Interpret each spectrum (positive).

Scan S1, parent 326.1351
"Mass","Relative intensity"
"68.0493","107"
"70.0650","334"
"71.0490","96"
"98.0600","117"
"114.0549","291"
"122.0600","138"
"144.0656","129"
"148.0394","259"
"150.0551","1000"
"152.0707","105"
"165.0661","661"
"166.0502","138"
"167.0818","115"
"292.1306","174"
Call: C14H20N3O6+; most likely C14H19N3O6 as [M+H]+. No structure assigned. (p = 0.94). Retention time: 99 s.
Fragment ions: 68.0493 = C4H6N+; 70.0650 = C4H8N+; 71.0490 = C4H7O+; 98.0600 = C5H8NO+; 114.0549 = C5H8NO2+; 122.0600 = C7H8NO+; 144.0656 = C6H10NO3+; 148.0394 = C8H6NO2+; 150.0551 = C8H8NO2+; 152.0707 = C8H10NO2+; 165.0661 = C8H9N2O2+; 166.0502 = C8H8NO3+; 167.0818 = C8H11N2O2+

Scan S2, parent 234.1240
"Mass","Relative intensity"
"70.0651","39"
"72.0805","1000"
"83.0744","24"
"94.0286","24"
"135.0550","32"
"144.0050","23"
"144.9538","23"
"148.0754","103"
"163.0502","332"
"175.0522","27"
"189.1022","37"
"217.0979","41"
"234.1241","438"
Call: Best ion formula, uncertain: C12H16N3O2+. (p = 0.83). Retention time: 106 s.
Fragment ions: 72.0805 = C4H10N+; 148.0754 = C9H10NO+; 163.0502 = C8H7N2O2+; 217.0979 = C12H13N2O2+; 234.1241 = C12H16N3O2+ precursor

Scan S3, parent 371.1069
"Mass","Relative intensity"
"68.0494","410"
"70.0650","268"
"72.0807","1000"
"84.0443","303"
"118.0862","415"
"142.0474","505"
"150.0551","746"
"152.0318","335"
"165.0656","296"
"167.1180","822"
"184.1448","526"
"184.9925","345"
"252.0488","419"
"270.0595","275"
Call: C13H20N2NaO9+; most likely C13H20N2O9 as [M+Na]+. No structure assigned. Likely class: Carboxylic acids and derivatives. Another ion of the same compound would help confirm this. (p = 0.92). Retention time: 76 s.
Fragment ions: 68.0494 = C4H6N+; 70.0650 = C4H8N+; 72.0807 = C4H10N+; 84.0443 = C4H6NO+; 118.0862 = C5H12NO2+; 142.0474 = C4H9NNaO3+; 150.0551 = C8H8NO2+; 152.0318 = C5H7NNaO3+; 165.0656 = C8H9N2O2+; 167.1180 = C9H15N2O+; 184.9925 = C3H5O9+; 252.0488 = C9H11NNaO6+

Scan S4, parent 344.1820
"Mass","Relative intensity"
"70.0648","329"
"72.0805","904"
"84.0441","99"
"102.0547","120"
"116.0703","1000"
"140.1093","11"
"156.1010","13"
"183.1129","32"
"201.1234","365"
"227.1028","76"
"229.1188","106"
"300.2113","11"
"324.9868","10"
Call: C15H26N3O6+; most likely C15H25N3O6 as [M+H]+. No structure assigned. Likely class: Carboxylic acids and derivatives. (p = 1.00). Retention time: 110 s.
Fragment ions: 70.0648 = C4H8N+; 72.0805 = C4H10N+; 84.0441 = C4H6NO+; 102.0547 = C4H8NO2+; 116.0703 = C5H10NO2+; 201.1234 = C9H17N2O3+; 227.1028 = C10H15N2O4+; 229.1188 = C10H17N2O4+
Candidates for C15H25N3O6 [M+H]+, with the chance of each: Val-Glu-Pro, CC(C)C(N)C(=O)NC(CCC(=O)O)C(=O)N1CCCC1C(=O)O, p=38%; Glu-Val-Pro, CC(C)C(NC(=O)C(N)CCC(=O)O)C(=O)N1CCCC1C(=O)O, p=11%; none of these, p=51%

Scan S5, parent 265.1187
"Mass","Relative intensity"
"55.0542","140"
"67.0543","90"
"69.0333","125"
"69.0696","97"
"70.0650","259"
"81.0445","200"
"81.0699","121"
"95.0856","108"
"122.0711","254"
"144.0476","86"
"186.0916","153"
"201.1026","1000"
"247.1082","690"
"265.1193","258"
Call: Composition C13H17N2O4+; not identified further. (p = 0.92). Retention time: 78 s.
Fragment ions: 55.0542 = C4H7+; 67.0543 = C5H7+; 69.0333 = C4H5O+; 69.0696 = C5H9+; 70.0650 = C4H8N+; 81.0445 = C4H5N2+; 81.0699 = C6H9+; 95.0856 = C7H11+; 186.0916 = C12H12NO+; 201.1026 = C12H13N2O+; 247.1082 = C13H15N2O3+; 265.1193 = C13H17N2O4+ precursor

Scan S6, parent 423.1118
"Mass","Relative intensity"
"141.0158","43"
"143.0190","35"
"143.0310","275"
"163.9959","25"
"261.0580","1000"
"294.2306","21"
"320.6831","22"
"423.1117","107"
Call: C14H24NaO13+; most likely C14H24O13 as [M+Na]+. No structure assigned. (p = 0.95). Retention time: 75 s.
Fragment ions: 141.0158 = C4H6NaO4+; 143.0310 = C4H8NaO4+; 261.0580 = C8H14NaO8+; 423.1117 = C14H24NaO13+ precursor

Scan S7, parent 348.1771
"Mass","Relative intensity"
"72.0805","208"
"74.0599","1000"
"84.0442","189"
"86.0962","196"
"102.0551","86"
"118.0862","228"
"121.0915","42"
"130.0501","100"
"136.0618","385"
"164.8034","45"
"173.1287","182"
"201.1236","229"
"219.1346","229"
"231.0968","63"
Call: C14H26N3O7+; most likely C14H25N3O7 as [M+H]+. No structure assigned. Likely class: Carboxylic acids and derivatives. (p = 0.99). Retention time: 101 s.
Fragment ions: 72.0805 = C4H10N+; 74.0599 = C3H8NO+; 84.0442 = C4H6NO+; 86.0962 = C5H12N+; 102.0551 = C4H8NO2+; 118.0862 = C5H12NO2+; 130.0501 = C5H8NO3+; 173.1287 = C8H17N2O2+; 201.1236 = C9H17N2O3+; 219.1346 = C9H19N2O4+; 231.0968 = C9H15N2O5+

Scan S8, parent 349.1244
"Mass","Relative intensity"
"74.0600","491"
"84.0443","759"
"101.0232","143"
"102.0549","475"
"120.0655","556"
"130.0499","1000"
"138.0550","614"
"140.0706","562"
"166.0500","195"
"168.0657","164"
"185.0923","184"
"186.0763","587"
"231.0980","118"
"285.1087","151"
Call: C13H21N2O9+; most likely C13H20N2O9 as [M+H]+. No structure assigned. Likely class: Carboxylic acids and derivatives. (p = 1.00). Retention time: 77 s.
Fragment ions: 74.0600 = C3H8NO+; 84.0443 = C4H6NO+; 101.0232 = C4H5O3+; 102.0549 = C4H8NO2+; 120.0655 = C4H10NO3+; 130.0499 = C5H8NO3+; 138.0550 = C7H8NO2+; 140.0706 = C7H10NO2+; 166.0500 = C8H8NO3+; 168.0657 = C8H10NO3+; 185.0923 = C8H13N2O3+; 186.0763 = C8H12NO4+; 231.0980 = C9H15N2O5+; 285.1087 = C12H17N2O6+
Candidates for C13H20N2O9 [M+H]+, with the chance of each: CC(O)C(NC(=O)CCC(NC(=O)CCC(=O)O)C(=O)O)C(=O)O (in silico), p=16%; none of these, p=84%

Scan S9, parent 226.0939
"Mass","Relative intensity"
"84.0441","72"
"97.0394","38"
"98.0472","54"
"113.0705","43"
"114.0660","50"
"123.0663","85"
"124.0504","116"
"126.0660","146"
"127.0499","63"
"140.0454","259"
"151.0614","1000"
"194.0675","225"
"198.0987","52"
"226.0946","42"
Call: C8H12N5O3+; most likely C8H11N5O3 as [M+H]+. No structure assigned. (p = 0.96). Retention time: 95 s.
Fragment ions: 84.0441 = C4H6NO+; 113.0705 = C5H9N2O+; 114.0660 = C4H8N3O+; 123.0663 = C5H7N4+; 124.0504 = C5H6N3O+; 126.0660 = C5H8N3O+; 127.0499 = C5H7N2O2+; 140.0454 = C5H6N3O2+; 151.0614 = C6H7N4O+; 194.0675 = C7H8N5O2+; 198.0987 = C7H12N5O2+; 226.0946 = C8H12N5O3+ precursor

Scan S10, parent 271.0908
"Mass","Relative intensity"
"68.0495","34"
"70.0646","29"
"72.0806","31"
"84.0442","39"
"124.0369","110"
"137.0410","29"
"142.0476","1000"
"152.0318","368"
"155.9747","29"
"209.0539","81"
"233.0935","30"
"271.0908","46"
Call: C9H16N2NaO6+; most likely C9H16N2O6 as [M+Na]+. No structure assigned. Likely class: Carboxylic acids and derivatives. (p = 0.97). Retention time: 57 s.
Fragment ions: 124.0369 = C4H7NNaO2+; 142.0476 = C4H9NNaO3+; 152.0318 = C5H7NNaO3+; 209.0539 = C7H10N2NaO4+; 271.0908 = C9H16N2NaO6+ precursor
Candidates for C9H16N2O6 [M+Na]+, with the chance of each: gamma-glutamylthreonine, CC(O)C(NC(=O)CCC(N)C(=O)O)C(=O)O, p=18%; Glu-Thr, CC(O)C(NC(=O)C(N)CCC(=O)O)C(=O)O, p=4%; none of these, p=78%

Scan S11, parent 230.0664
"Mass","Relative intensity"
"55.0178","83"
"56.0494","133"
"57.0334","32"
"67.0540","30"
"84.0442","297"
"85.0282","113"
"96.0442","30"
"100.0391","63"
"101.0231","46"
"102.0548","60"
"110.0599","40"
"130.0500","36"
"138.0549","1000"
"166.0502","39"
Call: Composition C9H12NO6+; not identified further. Likely class: Carboxylic acids and derivatives. (p = 1.00). Retention time: 71 s.
Fragment ions: 55.0178 = C3H3O+; 56.0494 = C3H6N+; 84.0442 = C4H6NO+; 85.0282 = C4H5O2+; 100.0391 = C4H6NO2+; 101.0231 = C4H5O3+; 102.0548 = C4H8NO2+; 138.0549 = C7H8NO2+

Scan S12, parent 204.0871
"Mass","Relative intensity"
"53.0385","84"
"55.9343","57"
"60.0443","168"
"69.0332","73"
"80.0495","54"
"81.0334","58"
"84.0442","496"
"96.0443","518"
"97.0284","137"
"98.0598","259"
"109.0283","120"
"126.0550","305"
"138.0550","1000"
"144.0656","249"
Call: Composition C8H14NO5+; not identified further. Likely class: Organooxygen compounds. (p = 1.00). Retention time: 103 s.
Fragment ions: 53.0385 = C4H5+; 60.0443 = C2H6NO+; 69.0332 = C4H5O+; 80.0495 = C5H6N+; 81.0334 = C5H5O+; 84.0442 = C4H6NO+; 96.0443 = C5H6NO+; 97.0284 = C5H5O2+; 98.0598 = C5H8NO+; 109.0283 = C6H5O2+; 126.0550 = C6H8NO2+; 138.0550 = C7H8NO2+; 144.0656 = C6H10NO3+

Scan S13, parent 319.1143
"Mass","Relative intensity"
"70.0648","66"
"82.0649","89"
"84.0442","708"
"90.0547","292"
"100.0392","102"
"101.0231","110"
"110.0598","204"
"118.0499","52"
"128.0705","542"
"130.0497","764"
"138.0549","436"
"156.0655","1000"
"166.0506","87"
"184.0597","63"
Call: C12H19N2O8+; most likely C12H18N2O8 as [M+H]+. No structure assigned. Likely class: Carboxylic acids and derivatives. (p = 0.99). Retention time: 86 s.
Fragment ions: 70.0648 = C4H8N+; 82.0649 = C5H8N+; 84.0442 = C4H6NO+; 90.0547 = C3H8NO2+; 100.0392 = C4H6NO2+; 101.0231 = C4H5O3+; 110.0598 = C6H8NO+; 118.0499 = C4H8NO3+; 128.0705 = C6H10NO2+; 130.0497 = C5H8NO3+; 138.0549 = C7H8NO2+; 156.0655 = C7H10NO3+; 166.0506 = C8H8NO3+; 184.0597 = C8H10NO4+
Candidates for C12H18N2O8 [M+H]+, with the chance of each: CC(NC(=O)CCC(NC(=O)CCC(=O)O)C(=O)O)C(=O)O (in silico), p=20%; none of these, p=80%

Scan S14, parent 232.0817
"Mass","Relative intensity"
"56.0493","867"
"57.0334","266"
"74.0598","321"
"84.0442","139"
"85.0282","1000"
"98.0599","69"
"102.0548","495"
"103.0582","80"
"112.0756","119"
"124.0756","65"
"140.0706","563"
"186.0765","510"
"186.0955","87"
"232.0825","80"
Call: Composition C9H14NO6+; not identified further. Likely class: Carboxylic acids and derivatives. (p = 1.00). Retention time: 52 s.
Fragment ions: 56.0493 = C3H6N+; 57.0334 = C3H5O+; 74.0598 = C3H8NO+; 84.0442 = C4H6NO+; 85.0282 = C4H5O2+; 98.0599 = C5H8NO+; 102.0548 = C4H8NO2+; 112.0756 = C6H10NO+; 124.0756 = C7H10NO+; 140.0706 = C7H10NO2+; 186.0765 = C8H12NO4+; 232.0825 = C9H14NO6+ precursor

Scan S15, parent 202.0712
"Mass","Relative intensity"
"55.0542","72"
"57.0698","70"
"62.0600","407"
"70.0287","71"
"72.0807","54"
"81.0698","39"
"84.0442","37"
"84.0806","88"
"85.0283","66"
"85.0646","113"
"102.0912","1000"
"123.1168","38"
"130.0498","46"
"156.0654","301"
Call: Composition C8H12NO5+; not identified further. (p = 0.98). Retention time: 66 s.
Fragment ions: 55.0542 = C4H7+; 57.0698 = C4H9+; 62.0600 = C2H8NO+; 70.0287 = C3H4NO+; 72.0807 = C4H10N+; 84.0806 = C5H10N+; 85.0283 = C4H5O2+; 85.0646 = C5H9O+; 102.0912 = C5H12NO+; 130.0498 = C5H8NO3+; 156.0654 = C7H10NO3+

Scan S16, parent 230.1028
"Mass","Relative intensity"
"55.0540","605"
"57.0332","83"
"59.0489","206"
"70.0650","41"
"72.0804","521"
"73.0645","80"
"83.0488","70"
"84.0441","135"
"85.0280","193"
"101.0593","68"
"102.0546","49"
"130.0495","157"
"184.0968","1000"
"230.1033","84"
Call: C10H16NO5+; most likely C10H15NO5 as [M+H]+. No structure assigned. Likely class: Carboxylic acids and derivatives. (p = 0.80). Retention time: 102 s.
Fragment ions: 55.0540 = C4H7+; 57.0332 = C3H5O+; 59.0489 = C3H7O+; 70.0650 = C4H8N+; 72.0804 = C4H10N+; 73.0645 = C4H9O+; 83.0488 = C5H7O+; 84.0441 = C4H6NO+; 85.0280 = C4H5O2+; 101.0593 = C5H9O2+; 102.0546 = C4H8NO2+; 130.0495 = C5H8NO3+; 184.0968 = C9H14NO3+; 230.1033 = C10H16NO5+ precursor
Candidates for C10H15NO5 [M+H]+, with the chance of each: CC(C)C(C(=O)O)N1C(=O)CCC1C(=O)O (in silico), p=16%; CC(C)C(C(=O)O)N1CC(C(=O)O)CC1=O, p=5%; none of these, p=79%

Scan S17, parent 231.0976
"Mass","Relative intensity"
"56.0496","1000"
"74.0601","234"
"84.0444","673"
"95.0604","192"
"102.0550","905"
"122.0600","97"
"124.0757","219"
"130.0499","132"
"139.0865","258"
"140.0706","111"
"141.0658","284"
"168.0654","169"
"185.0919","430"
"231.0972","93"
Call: Composition C9H15N2O5+; not identified further. Likely class: Carboxylic acids and derivatives. (p = 1.00). Retention time: 52 s.
Fragment ions: 56.0496 = C3H6N+; 74.0601 = C3H8NO+; 84.0444 = C4H6NO+; 95.0604 = C5H7N2+; 102.0550 = C4H8NO2+; 122.0600 = C7H8NO+; 124.0757 = C7H10NO+; 130.0499 = C5H8NO3+; 139.0865 = C7H11N2O+; 140.0706 = C7H10NO2+; 141.0658 = C6H9N2O2+; 168.0654 = C8H10NO3+; 185.0919 = C8H13N2O3+; 231.0972 = C9H15N2O5+ precursor

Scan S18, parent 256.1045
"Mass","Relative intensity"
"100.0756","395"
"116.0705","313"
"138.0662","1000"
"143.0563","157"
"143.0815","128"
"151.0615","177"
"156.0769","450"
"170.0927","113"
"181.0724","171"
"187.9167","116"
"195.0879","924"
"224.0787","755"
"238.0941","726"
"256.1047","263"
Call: C9H14N5O4+; most likely C9H13N5O4 as [M+H]+. No structure assigned. (p = 1.00). Retention time: 70 s.
Fragment ions: 100.0756 = C5H10NO+; 116.0705 = C5H10NO2+; 138.0662 = C6H8N3O+; 143.0563 = C4H7N4O2+; 143.0815 = C6H11N2O2+; 151.0615 = C6H7N4O+; 156.0769 = C6H10N3O2+; 170.0927 = C7H12N3O2+; 181.0724 = C7H9N4O2+; 195.0879 = C8H11N4O2+; 224.0787 = C8H10N5O3+; 238.0941 = C9H12N5O3+; 256.1047 = C9H14N5O4+ precursor
Candidates for C9H13N5O4 [M+H]+, with the chance of each: 7,8-Dihydroneopterin, N=c1nc(O)c2c([nH]1)NCC(C(O)C(O)CO)=N2, p=14%; none of these, p=86%

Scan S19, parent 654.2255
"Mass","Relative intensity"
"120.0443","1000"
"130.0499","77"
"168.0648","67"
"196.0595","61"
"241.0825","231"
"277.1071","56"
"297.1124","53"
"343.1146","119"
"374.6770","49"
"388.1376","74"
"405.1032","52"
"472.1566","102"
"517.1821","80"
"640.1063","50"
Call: C27H36N5O14+; most likely C27H35N5O14 as [M+H]+. No structure assigned. Likely class: Carboxylic acids and derivatives. (p = 0.91). Retention time: 105 s.
Fragment ions: 120.0443 = C7H6NO+; 130.0499 = C5H8NO3+; 168.0648 = C8H10NO3+; 196.0595 = C9H10NO4+; 241.0825 = C10H13N2O5+; 343.1146 = C14H19N2O8+; 472.1566 = C19H26N3O11+; 517.1821 = C25H29N2O10+
Candidates for C27H35N5O14 [M+H]+, with the chance of each: Nc1ccc(C(=O)NC(CCC(=O)NC(CCC(=O)NC(CCC(=O)NC(CCC(=O)O)C(=O)O)C(=O)O)C(=O)O)C(=O)O)cc1 (in silico), p=22%; none of these, p=78%

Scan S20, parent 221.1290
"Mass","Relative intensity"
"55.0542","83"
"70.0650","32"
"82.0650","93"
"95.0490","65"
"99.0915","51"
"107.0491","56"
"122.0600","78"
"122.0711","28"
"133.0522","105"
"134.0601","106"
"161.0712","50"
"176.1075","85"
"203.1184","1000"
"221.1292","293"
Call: C12H17N2O2+; most likely C12H16N2O2 as [M+H]+. No structure assigned. (p = 0.75). Retention time: 102 s.
Fragment ions: 55.0542 = C4H7+; 82.0650 = C5H8N+; 95.0490 = C6H7O+; 99.0915 = C5H11N2+; 107.0491 = C7H7O+; 122.0600 = C7H8NO+; 133.0522 = C8H7NO+•; 134.0601 = C8H8NO+; 161.0712 = C9H9N2O+; 176.1075 = C11H14NO+; 203.1184 = C12H15N2O+; 221.1292 = C12H17N2O2+ precursor

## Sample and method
Sample origin: Burkholderia
Instrument: Orbitrap ID-X
Sample metadata: method: Orbitrap ID-X LC-MS/MS; extract: methanol pellet extraction
Dataset: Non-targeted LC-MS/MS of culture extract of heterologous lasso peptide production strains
